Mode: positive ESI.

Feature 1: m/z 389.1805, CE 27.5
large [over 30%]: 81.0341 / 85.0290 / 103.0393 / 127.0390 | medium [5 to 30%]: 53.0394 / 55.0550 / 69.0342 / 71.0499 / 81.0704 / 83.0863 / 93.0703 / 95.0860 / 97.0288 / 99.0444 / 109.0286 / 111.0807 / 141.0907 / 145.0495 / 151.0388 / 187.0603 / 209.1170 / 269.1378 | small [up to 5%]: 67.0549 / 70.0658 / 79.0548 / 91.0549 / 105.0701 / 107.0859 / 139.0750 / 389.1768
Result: The ion is C18H29O9+. Confidence 0.98.
Annotated peaks: 389.1768 C18H29O9+ (precursor); 269.1378 C14H21O5+; 209.1170 C12H17O3+; 187.0603 C8H11O5+; 151.0388 C8H7O3+; 145.0495 C6H9O4+; 141.0907 C8H13O2+; 139.0750 C8H11O2+; 127.0390 C6H7O3+; 111.0807 C7H11O+; 109.0286 C6H5O2+; 107.0859 C8H11+; 105.0701 C8H9+; 103.0393 C4H7O3+; 99.0444 C5H7O2+; 97.0288 C5H5O2+; 95.0860 C7H11+; 93.0703 C7H9+; 91.0549 C7H7+; 85.0290 C4H5O2+; 83.0863 C6H11+; 81.0704 C6H9+; 81.0341 C5H5O+; 79.0548 C6H7+; 71.0499 C4H7O+; 69.0342 C4H5O+; 67.0549 C5H7+; 55.0550 C4H7+; 53.0394 C4H5+

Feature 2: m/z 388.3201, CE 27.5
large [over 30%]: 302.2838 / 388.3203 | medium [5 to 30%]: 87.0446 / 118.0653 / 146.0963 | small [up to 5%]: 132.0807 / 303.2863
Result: The ion is C25H42NO2+. Confidence 0.93.
Annotated peaks: 388.3203 C25H42NO2+ (precursor); 302.2838 C21H36N+; 146.0963 C10H12N+; 132.0807 C9H10N+; 118.0653 C8H8N+; 87.0446 C4H7O2+

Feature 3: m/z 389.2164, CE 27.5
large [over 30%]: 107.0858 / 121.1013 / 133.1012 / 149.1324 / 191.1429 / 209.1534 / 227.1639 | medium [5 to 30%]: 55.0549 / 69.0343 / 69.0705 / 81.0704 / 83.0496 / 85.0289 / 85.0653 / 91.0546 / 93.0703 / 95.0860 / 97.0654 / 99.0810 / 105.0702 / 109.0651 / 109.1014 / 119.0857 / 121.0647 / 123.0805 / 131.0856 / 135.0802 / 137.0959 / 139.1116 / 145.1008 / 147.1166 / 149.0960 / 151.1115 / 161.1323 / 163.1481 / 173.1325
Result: Likely formula C19H32O8 ([M+H]+, ion C19H33O8+). Class: Fatty Acyls. Confidence 0.96.
Annotated peaks: 227.1639 C13H23O3+; 209.1534 C13H21O2+; 191.1429 C13H19O+; 173.1325 C13H17+; 163.1481 C12H19+; 161.1323 C12H17+; 151.1115 C10H15O+; 149.1324 C11H17+; 149.0960 C10H13O+; 147.1166 C11H15+; 145.1008 C11H13+; 139.1116 C9H15O+; 137.0959 C9H13O+; 135.0802 C9H11O+; 133.1012 C10H13+; 131.0856 C10H11+; 123.0805 C8H11O+; 121.1013 C9H13+; 121.0647 C8H9O+; 119.0857 C9H11+; 109.1014 C8H13+; 109.0651 C7H9O+; 107.0858 C8H11+; 105.0702 C8H9+; 99.0810 C6H11O+; 97.0654 C6H9O+; 95.0860 C7H11+; 93.0703 C7H9+; 91.0546 C7H7+; 85.0653 C5H9O+; 85.0289 C4H5O2+; 83.0496 C5H7O+; 81.0704 C6H9+; 69.0705 C5H9+; 69.0343 C4H5O+; 55.0549 C4H7+

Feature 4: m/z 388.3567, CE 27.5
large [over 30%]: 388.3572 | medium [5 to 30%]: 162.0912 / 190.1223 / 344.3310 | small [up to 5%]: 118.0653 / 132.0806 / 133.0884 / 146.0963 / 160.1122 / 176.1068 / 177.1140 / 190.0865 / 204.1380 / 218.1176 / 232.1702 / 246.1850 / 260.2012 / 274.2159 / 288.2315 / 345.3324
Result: Tentative composition C26H46NO+. Confidence 0.65.
Annotated peaks: 388.3572 C26H46NO+ (precursor); 344.3310 C24H42N+; 288.2315 C19H30NO+; 274.2159 C18H28NO+; 260.2012 C17H26NO+; 246.1850 C16H24NO+; 232.1702 C15H22NO+; 204.1380 C13H18NO+; 190.1223 C12H16NO+; 176.1068 C11H14NO+; 162.0912 C10H12NO+; 160.1122 C11H14N+; 146.0963 C10H12N+; 132.0806 C9H10N+; 118.0653 C8H8N+

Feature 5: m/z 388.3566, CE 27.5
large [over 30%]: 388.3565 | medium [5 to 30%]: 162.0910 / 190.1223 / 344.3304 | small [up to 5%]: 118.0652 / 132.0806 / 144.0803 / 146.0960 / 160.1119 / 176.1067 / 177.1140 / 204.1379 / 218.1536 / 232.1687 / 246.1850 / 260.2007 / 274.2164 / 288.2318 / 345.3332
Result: Tentative composition C26H46NO+. Confidence 0.65.
Annotated peaks: 388.3565 C26H46NO+ (precursor); 344.3304 C24H42N+; 288.2318 C19H30NO+; 274.2164 C18H28NO+; 260.2007 C17H26NO+; 246.1850 C16H24NO+; 218.1536 C14H20NO+; 204.1379 C13H18NO+; 190.1223 C12H16NO+; 176.1067 C11H14NO+; 162.0910 C10H12NO+; 160.1119 C11H14N+; 146.0960 C10H12N+; 144.0803 C10H10N+; 132.0806 C9H10N+; 118.0652 C8H8N+

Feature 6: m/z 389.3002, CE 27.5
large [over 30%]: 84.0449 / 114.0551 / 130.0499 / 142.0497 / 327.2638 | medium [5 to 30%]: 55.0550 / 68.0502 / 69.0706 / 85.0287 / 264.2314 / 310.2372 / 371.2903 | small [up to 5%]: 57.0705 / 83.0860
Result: Tentative composition C20H41N2O5+. Confidence 0.61.
Annotated peaks: 371.2903 C20H39N2O4+; 327.2638 C18H35N2O3+; 310.2372 C18H32NO3+; 142.0497 C6H8NO3+; 130.0499 C5H8NO3+; 114.0551 C5H8NO2+; 85.0287 C4H5O2+; 84.0449 C4H6NO+; 83.0860 C6H11+; 69.0706 C5H9+; 68.0502 C4H6N+; 57.0705 C4H9+; 55.0550 C4H7+

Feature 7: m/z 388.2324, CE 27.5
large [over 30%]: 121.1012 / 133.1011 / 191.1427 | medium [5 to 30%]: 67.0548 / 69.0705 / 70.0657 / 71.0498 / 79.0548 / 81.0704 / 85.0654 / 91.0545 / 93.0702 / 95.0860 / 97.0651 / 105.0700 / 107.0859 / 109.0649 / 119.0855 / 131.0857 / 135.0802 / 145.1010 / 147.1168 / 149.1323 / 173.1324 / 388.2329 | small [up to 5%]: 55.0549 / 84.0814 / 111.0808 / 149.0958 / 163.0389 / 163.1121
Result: Likely formula C19H30O7 ([M+NH4]+, ion C19H34NO7+). Confidence 0.99.
Chance of each structure for C19H30O7 [M+NH4]+: CC(=O)C=CC1C(C)=CC(OC2OC(CO)C(O)C(O)C2O)CC1(C)C, p=16%; other, p=84%
Annotated peaks: 388.2329 C19H34NO7+ (precursor); 191.1427 C13H19O+; 173.1324 C13H17+; 163.1121 C11H15O+; 163.0389 C9H7O3+; 149.1323 C11H17+; 149.0958 C10H13O+; 147.1168 C11H15+; 145.1010 C11H13+; 135.0802 C9H11O+; 133.1011 C10H13+; 131.0857 C10H11+; 121.1012 C9H13+; 119.0855 C9H11+; 111.0808 C7H11O+; 109.0649 C7H9O+; 107.0859 C8H11+; 105.0700 C8H9+; 97.0651 C6H9O+; 95.0860 C7H11+; 93.0702 C7H9+; 91.0545 C7H7+; 85.0654 C5H9O+; 81.0704 C6H9+; 79.0548 C6H7+; 71.0498 C4H7O+; 69.0705 C5H9+; 67.0548 C5H7+; 55.0549 C4H7+

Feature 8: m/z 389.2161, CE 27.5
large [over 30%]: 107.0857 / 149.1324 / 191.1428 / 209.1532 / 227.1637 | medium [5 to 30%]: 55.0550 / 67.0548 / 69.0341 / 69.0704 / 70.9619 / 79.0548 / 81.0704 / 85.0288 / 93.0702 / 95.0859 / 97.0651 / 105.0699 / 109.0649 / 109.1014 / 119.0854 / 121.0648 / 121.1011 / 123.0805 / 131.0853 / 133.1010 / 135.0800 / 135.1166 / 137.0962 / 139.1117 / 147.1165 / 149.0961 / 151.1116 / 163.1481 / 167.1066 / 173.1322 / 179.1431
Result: Likely formula C19H32O8 ([M+H]+, ion C19H33O8+). Class: Fatty Acyls. Confidence 0.95.
Annotated peaks: 227.1637 C13H23O3+; 209.1532 C13H21O2+; 191.1428 C13H19O+; 179.1431 C12H19O+; 173.1322 C13H17+; 167.1066 C10H15O2+; 163.1481 C12H19+; 151.1116 C10H15O+; 149.1324 C11H17+; 149.0961 C10H13O+; 147.1165 C11H15+; 139.1117 C9H15O+; 137.0962 C9H13O+; 135.1166 C10H15+; 135.0800 C9H11O+; 133.1010 C10H13+; 131.0853 C10H11+; 123.0805 C8H11O+; 121.1011 C9H13+; 121.0648 C8H9O+; 119.0854 C9H11+; 109.1014 C8H13+; 109.0649 C7H9O+; 107.0857 C8H11+; 105.0699 C8H9+; 97.0651 C6H9O+; 95.0859 C7H11+; 93.0702 C7H9+; 85.0288 C4H5O2+; 81.0704 C6H9+; 79.0548 C6H7+; 69.0704 C5H9+; 69.0341 C4H5O+; 67.0548 C5H7+; 55.0550 C4H7+

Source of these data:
Study organism: Coriandrum sativum
Mass spectrometer: Q Exactive
Project: Reference metabolome of Coriandrum sativum, several tissues, redundant spectra removed
